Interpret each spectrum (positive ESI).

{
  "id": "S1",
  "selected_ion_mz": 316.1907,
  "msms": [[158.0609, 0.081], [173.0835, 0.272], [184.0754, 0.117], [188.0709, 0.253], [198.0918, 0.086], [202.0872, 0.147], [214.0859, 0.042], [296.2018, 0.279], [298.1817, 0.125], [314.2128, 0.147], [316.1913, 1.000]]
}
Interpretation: Unassigned. Elutes at 8.7 min.

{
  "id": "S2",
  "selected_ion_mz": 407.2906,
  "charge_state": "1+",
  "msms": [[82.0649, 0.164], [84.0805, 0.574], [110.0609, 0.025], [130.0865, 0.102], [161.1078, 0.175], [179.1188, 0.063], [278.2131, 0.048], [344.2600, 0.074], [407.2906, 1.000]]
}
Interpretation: Fragments: 161.1078 C10H13N2+, 130.0865 C6H12NO2+, 84.0805 C5H10N+, 82.0649 C5H8N+. Likely formula C23H38N2O4 ([M+H]+, ion C23H39N2O4+). Elutes at 8.7 min.

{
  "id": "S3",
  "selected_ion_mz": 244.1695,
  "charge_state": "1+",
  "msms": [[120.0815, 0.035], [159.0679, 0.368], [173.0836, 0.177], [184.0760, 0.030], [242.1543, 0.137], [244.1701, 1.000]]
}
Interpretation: Likely formula C16H21NO ([M+H]+, ion C16H22NO+). Class: Quinolines and derivatives. Elutes at 8.7 min.
Chance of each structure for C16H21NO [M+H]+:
- HHQ, CCCCCCCc1cc(=O)c2ccccc2[nH]1 (15%)
- 2-hexyl-3-methyl-1H-quinolin-4-one, CCCCCCc1[nH]c2ccccc2c(=O)c1C (in silico) (10%)
- 2-(5-methylhexyl)-1H-quinolin-4-one, CC(C)CCCCc1cc(=O)c2ccccc2[nH]1 (6%)
- something else (69%)

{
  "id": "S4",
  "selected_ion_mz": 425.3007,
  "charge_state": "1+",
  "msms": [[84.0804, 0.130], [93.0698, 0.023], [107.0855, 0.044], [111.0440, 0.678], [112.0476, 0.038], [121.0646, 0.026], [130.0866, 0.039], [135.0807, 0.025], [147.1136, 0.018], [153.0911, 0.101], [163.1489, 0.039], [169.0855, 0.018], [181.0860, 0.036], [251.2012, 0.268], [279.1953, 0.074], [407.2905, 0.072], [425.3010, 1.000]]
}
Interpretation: Main product ions: 251.2012 C16H27O2+, 111.0440 C6H7O2+, 84.0804 C5H10N+. Best ion formula, uncertain: C23H41N2O5+. Elutes at 8.8 min.

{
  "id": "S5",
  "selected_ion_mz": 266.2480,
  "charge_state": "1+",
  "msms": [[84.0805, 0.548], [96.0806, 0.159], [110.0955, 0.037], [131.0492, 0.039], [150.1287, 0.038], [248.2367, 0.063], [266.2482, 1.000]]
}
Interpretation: The ion is C17H32NO+. Elutes at 8.8 min.

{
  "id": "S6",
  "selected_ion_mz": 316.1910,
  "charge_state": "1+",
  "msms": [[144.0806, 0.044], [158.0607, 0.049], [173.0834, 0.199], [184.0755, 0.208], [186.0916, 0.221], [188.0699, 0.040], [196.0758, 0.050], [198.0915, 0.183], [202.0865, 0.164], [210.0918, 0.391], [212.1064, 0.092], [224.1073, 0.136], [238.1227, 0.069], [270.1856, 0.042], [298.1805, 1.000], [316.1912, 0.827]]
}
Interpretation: Likely formula C19H25NO3 ([M+H]+, ion C19H26NO3+). Elutes at 8.8 min.

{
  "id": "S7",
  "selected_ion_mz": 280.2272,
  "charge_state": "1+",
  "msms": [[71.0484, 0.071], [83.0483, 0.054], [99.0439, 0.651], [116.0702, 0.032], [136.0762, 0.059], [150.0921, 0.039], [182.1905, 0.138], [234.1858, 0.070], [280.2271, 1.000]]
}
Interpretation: The ion is C17H30NO2+. Elutes at 8.9 min.

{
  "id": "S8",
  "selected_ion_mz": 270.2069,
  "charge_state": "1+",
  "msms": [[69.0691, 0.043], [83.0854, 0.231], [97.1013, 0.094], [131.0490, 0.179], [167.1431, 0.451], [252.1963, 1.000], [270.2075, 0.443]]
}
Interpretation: Fragment formulas: 252.1963 C15H26NO2+, 167.1431 C11H19O+, 131.0490 C9H7O+, 97.1013 C7H13+, 83.0854 C6H11+, 69.0691 C5H9+. Likely formula C15H27NO3 ([M+H]+, ion C15H28NO3+). Elutes at 9.2 min.

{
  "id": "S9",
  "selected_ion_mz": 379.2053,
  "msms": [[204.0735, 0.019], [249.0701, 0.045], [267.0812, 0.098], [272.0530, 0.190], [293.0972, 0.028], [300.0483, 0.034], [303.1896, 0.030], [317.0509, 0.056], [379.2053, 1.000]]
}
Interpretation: Unknown. Elutes at 9.2 min.

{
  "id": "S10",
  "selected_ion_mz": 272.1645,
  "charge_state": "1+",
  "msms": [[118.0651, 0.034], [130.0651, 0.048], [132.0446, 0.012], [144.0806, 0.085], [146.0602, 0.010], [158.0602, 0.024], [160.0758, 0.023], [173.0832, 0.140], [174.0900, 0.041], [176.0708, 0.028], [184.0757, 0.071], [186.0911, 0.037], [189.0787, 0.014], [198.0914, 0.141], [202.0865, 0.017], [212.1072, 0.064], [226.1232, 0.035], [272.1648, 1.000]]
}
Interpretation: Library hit: HMHQ-N-oxide:db; C17H21NO2; [M+H]+; CCCCC=CCc1c(C)c(O)c2ccccc2[n+]1[O-]. Elutes at 9.3 min.

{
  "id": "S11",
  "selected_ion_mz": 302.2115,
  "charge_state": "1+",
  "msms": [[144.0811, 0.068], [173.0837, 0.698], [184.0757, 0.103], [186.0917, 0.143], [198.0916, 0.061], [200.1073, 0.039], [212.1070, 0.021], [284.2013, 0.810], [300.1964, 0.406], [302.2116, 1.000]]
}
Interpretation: Likely formula C19H27NO2 ([M+H]+, ion C19H28NO2+). Class: Quinolines and derivatives. Elutes at 9.3 min.
Chance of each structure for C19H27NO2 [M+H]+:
- CCCCCCCCCc1c(C)c(O)c2ccccc2[n+]1[O-] (26%)
- Cc1c(CCCCCCCCCO)[nH]c2ccccc2c1=O (in silico) (4%)
- something else (70%)

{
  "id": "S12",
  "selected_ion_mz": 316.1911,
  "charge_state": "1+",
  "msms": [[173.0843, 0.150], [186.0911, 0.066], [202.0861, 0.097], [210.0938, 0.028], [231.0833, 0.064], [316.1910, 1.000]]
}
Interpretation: The ion is C19H26NO3+. Class: Quinolines and derivatives. Elutes at 9.4 min.

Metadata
Species: Burkholderia thailandensis
MS platform: impact II
Study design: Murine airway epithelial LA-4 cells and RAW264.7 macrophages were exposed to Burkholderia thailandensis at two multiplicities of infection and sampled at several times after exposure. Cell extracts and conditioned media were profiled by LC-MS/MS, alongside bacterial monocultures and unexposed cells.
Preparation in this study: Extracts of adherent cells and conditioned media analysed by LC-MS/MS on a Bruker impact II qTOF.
This injection: material: bacterial culture extract; strain: E264
Project: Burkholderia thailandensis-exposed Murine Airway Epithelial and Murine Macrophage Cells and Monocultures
